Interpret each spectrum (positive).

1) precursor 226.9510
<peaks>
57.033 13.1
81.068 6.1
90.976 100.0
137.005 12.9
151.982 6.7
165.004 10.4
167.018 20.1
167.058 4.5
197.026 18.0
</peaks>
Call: Not annotated.

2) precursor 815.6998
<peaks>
184.072 100.0 <C5H15NO4P+>
185.076 4.1
815.697 40.1 <precursor>
</peaks>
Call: Likely formula C47H95N2O6P ([M+H]+, ion C47H96N2O6P+).

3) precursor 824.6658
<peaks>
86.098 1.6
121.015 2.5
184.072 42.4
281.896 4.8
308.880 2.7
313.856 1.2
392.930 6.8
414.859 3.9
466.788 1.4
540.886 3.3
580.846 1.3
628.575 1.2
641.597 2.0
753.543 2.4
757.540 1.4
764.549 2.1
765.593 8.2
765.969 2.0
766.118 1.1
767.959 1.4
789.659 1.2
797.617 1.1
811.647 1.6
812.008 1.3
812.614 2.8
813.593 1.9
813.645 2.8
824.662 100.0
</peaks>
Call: Unknown.

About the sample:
Organism or sample type: Homo sapiens
Instrument: 6545 Q-TOF LC/MS
Project: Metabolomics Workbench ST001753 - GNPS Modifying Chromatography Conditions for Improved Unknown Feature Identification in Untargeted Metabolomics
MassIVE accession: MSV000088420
